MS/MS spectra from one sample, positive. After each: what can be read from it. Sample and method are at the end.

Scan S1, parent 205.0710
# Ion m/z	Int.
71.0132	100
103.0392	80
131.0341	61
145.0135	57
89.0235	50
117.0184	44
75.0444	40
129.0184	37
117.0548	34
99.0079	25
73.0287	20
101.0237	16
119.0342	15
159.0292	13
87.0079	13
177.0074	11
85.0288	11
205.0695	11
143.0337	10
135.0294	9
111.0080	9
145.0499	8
Ion formula C8H13O6+; adduct and structure open. Confidence 1.00. It comes off at 228 s.

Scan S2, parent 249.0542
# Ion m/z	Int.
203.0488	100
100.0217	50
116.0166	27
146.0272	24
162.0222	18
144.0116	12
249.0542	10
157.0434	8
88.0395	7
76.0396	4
Ion C8H13N2O5S+, likely [M+H]+ of C8H12N2O5S; structure open. Likely class: Carboxylic acids and derivatives. Confidence 0.99. It comes off at 377 s.
Structure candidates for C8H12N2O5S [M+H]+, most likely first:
  CC1(C(=O)O)NC(C(=O)NCC(=O)O)CS1 (in silico), p=0.17
  O=C(O)CNC(=O)C1CSCC(C(=O)O)N1 (in silico), p=0.03
  not listed, p=0.80

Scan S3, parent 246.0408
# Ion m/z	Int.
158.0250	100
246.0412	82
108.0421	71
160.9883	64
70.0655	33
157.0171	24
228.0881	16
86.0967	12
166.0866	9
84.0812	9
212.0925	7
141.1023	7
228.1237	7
Fragments: 160.9883 C3H6NaO4S+, 158.0250 C4H9NNaO2S+, 157.0171 C3H9O5S+, 108.0421 C4H7NNaO+, 86.0967 C5H12N+, 70.0655 C4H8N+. Ion C7H13NNaO5S+, likely [M+Na]+ of C7H13NO5S; structure open. Confidence 0.99. It comes off at 191 s.

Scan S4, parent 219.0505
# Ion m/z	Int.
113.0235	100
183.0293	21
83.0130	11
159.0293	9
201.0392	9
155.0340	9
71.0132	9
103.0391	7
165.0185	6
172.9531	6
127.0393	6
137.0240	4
Peaks explained: 183.0293 C8H7O5+, 113.0235 C5H5O3+, 83.0130 C4H3O2+. Ion formula C8H11O7+; adduct and structure open. Confidence 0.93. It comes off at 261 s.

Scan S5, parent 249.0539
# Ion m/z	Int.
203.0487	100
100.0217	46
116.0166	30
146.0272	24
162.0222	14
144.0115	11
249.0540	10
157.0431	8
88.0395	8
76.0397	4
Fragment formulas: 203.0487 C7H11N2O3S+, 162.0222 C5H8NO3S+, 146.0272 C5H8NO2S+, 144.0115 C5H6NO2S+, 116.0166 C4H6NOS+, 100.0217 C4H6NS+. Ion C8H13N2O5S+, likely [M+H]+ of C8H12N2O5S; structure open. Confidence 0.99. It comes off at 423 s.
Structure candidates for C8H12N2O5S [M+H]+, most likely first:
  CC1(C(=O)O)NC(C(=O)NCC(=O)O)CS1 (in silico), p=0.17
  O=C(O)CNC(=O)C1CSCC(C(=O)O)N1 (in silico), p=0.03
  not listed, p=0.80

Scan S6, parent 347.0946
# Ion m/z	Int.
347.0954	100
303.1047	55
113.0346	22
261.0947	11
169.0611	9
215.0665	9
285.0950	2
Ion C12H20NaO10+, likely [M+Na]+ of C12H20O10; structure open. Confidence 0.98. It comes off at 437 s.

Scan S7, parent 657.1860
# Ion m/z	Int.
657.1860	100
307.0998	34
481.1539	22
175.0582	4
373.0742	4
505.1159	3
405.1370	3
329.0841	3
Ion C23H38NaO20+, likely [M+Na]+ of C23H38O20; structure open. Confidence 0.94. It comes off at 197 s.

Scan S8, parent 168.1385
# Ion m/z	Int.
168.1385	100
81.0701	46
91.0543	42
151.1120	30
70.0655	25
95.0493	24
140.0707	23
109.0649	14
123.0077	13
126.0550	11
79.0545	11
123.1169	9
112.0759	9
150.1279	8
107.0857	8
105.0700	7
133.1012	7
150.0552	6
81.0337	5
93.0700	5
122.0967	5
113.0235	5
Ion formula C10H18NO+; adduct and structure open. Confidence 1.00. It comes off at 439 s.

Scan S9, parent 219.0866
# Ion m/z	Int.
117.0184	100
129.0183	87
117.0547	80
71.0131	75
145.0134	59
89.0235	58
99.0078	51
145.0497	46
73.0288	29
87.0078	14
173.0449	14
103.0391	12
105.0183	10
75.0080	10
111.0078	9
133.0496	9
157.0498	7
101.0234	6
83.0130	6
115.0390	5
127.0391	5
Ion C9H15O6+, likely [M+H]+ of C9H14O6; structure open. Confidence 0.81. It comes off at 457 s.

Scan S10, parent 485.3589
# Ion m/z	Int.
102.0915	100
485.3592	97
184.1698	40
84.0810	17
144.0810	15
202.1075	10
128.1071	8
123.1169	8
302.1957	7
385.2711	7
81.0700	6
Ion C26H49N2O6+, likely [M+H]+ of C26H48N2O6; structure open. Confidence 0.95. It comes off at 442 s.
Structure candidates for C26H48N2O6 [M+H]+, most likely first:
  CC1(C)CC(OC(=O)CCC(=O)OC2CC(C)(C)N(CCO)C(C)(C)C2)CC(C)(C)N1CCO, p=0.49
  CCON1C(C)(C)CC(OC(=O)CCC(=O)OC2CC(C)(C)N(OCC)C(C)(C)C2)CC1(C)C, p=0.05
  not listed, p=0.46

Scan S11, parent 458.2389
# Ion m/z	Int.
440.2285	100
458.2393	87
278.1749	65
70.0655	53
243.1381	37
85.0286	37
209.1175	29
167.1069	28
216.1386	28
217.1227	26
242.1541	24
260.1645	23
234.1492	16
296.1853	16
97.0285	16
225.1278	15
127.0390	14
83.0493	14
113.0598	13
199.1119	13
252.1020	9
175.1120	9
Fragment formulas: 440.2285 C22H34NO8+, 278.1749 C16H24NO3+. Ion formula C22H36NO9+; adduct and structure open. Confidence 0.94. It comes off at 451 s.

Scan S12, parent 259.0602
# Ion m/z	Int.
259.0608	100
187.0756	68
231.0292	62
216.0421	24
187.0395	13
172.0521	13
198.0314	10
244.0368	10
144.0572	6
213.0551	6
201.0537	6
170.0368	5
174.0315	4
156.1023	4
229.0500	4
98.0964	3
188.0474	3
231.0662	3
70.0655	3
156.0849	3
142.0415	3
Fragment formulas: 231.0292 C12H7O5+, 213.0551 C13H9O3+, 187.0756 C12H11O2+, 187.0395 C11H7O3+. Ion formula C14H11O5+; adduct and structure open. Confidence 0.99. It comes off at 448 s.

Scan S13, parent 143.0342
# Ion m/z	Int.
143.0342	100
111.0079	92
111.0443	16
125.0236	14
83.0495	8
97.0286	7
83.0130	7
Main product ions: 125.0236 C6H5O3+, 111.0079 C5H3O3+, 97.0286 C5H5O2+. Ion formula C6H7O4+; adduct and structure open. Confidence 1.00. It comes off at 248 s.

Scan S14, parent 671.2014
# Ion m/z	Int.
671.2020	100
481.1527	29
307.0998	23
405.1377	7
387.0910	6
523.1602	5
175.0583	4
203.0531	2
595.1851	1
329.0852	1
Fragments: 481.1527 C17H30NaO14+, 405.1377 C15H26NaO11+, 307.0998 C10H20NaO9+. Ion C24H40NaO20+, likely [M+Na]+ of C24H40O20; structure open. Likely class: Organooxygen compounds. Confidence 0.97. It comes off at 273 s.

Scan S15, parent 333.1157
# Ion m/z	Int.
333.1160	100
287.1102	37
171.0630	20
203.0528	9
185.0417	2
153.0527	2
Ion C12H22NaO9+, likely [M+Na]+ of C12H22O9; structure open. Confidence 0.96. It comes off at 381 s.

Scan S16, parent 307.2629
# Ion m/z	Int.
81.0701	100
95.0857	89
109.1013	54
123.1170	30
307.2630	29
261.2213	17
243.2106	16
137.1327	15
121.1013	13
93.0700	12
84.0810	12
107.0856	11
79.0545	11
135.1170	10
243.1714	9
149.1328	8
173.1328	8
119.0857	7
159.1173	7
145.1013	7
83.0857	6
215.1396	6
C20H34O2, seen as [M+H]+: FA 18:3 ethyl ester. Class: fatty acid ester. It comes off at 340 s.

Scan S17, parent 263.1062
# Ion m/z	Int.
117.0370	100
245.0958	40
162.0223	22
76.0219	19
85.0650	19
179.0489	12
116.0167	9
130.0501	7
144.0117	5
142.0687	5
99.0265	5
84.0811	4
Ion C10H19N2O4S+, likely [M+H]+ of C10H18N2O4S; structure open. Likely class: Carboxylic acids and derivatives. Confidence 0.96. It comes off at 243 s.

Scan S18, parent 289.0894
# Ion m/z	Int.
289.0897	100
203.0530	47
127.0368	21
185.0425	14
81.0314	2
Main product ions: 203.0530 C6H12NaO6+, 185.0425 C6H10NaO5+, 127.0368 C4H8NaO3+. Ion C10H18NaO8+, likely [M+Na]+ of C10H18O8; structure open. Likely class: Organooxygen compounds. Confidence 0.99. It comes off at 237 s.
Structure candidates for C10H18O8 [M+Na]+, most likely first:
  CC(C)(OC1OC(CO)C(O)C(O)C1O)C(=O)O, p=0.46
  CC(C)(O)C(=O)OC1OC(CO)C(O)C(O)C1O (in silico), p=0.04
  not listed, p=0.50

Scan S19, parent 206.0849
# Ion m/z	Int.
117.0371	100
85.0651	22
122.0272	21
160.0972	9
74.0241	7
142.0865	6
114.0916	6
Peaks explained: 160.0972 C7H14NO3+, 122.0272 C3H8NO2S+, 117.0371 C5H9OS+, 85.0651 C5H9O+. Ion C8H16NO3S+, likely [M+H]+ of C8H15NO3S; structure open. Likely class: Carboxylic acids and derivatives. Confidence 0.88. It comes off at 218 s.
Structure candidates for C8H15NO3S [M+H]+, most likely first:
  CCC(=O)CCSCC(N)C(=O)O (in silico), p=0.20
  not listed, p=0.80

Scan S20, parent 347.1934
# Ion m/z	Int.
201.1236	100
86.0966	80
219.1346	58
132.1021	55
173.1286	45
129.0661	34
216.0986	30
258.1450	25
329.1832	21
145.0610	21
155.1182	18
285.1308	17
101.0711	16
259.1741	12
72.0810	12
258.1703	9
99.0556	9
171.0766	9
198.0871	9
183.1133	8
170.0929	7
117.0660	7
Ion C14H27N4O6+, likely [M+H]+ of C14H26N4O6; structure open. Likely class: Polypeptides. Confidence 0.97. It comes off at 281 s.

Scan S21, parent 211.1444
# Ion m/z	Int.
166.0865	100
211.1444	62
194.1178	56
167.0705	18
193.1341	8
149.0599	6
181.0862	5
Ion C11H19N2O2+, likely [M+H]+ of C11H18N2O2; structure open. Confidence 0.72. It comes off at 439 s.

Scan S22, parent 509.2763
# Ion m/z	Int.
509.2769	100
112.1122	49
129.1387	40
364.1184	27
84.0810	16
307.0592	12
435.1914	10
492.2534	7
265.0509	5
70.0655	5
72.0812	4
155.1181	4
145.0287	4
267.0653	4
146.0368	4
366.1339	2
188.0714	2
Assigned ions: 364.1184 C21H18NO5+, 129.1387 C7H17N2+, 112.1122 C7H14N+, 84.0810 C5H10N+. Ion C28H37N4O5+, likely [M+H]+ of C28H36N4O5; structure open. Confidence 0.97. It comes off at 448 s.

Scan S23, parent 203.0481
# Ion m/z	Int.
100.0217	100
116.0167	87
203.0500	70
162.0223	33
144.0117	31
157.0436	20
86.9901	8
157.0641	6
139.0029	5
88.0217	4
Ion formula C7H11N2O3S+; adduct and structure open. Likely class: Carboxylic acids and derivatives. Confidence 0.99. It comes off at 377 s.

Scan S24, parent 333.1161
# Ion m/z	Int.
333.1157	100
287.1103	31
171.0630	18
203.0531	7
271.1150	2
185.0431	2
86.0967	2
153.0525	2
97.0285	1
Ion C12H22NaO9+, likely [M+Na]+ of C12H22O9; structure open. Confidence 0.97. It comes off at 409 s.

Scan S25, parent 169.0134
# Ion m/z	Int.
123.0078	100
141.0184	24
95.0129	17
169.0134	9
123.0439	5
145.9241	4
Ion C7H5O5+, likely [M+H]+ of C7H4O5; structure open. Confidence 0.92. It comes off at 388 s.
Structure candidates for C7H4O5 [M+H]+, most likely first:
  3-(2,5-dioxofuran-3-yl)prop-2-enoic acid, O=C(O)C=CC1=CC(=O)OC1=O, p=0.13
  6-hydroxy-3,4-dioxocyclohexa-1,5-diene-1-carboxylic acid, O=C(O)C1=CC(=O)C(=O)C=C1O, p=0.07
  O=Cc1cc(C(=O)O)oc(=O)c1 (in silico), p=0.05
  6-formyl-4-oxopyran-2-carboxylic acid, O=Cc1cc(=O)cc(C(=O)O)o1, p=0.04
  O=Cc1ccc(C(=O)O)oc1=O (in silico), p=0.03
  not listed, p=0.68

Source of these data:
Organism listed for the study: Solanum lycopersicum
Mass spectrometer: Q Exactive
Preparation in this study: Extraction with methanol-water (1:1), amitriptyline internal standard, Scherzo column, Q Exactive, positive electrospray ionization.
Sample metadata: extract: methanol-water (1:1); method: Scherzo column, positive ESI, Q Exactive; material: soil
Data set: Tomato Endophyte Positive Mode
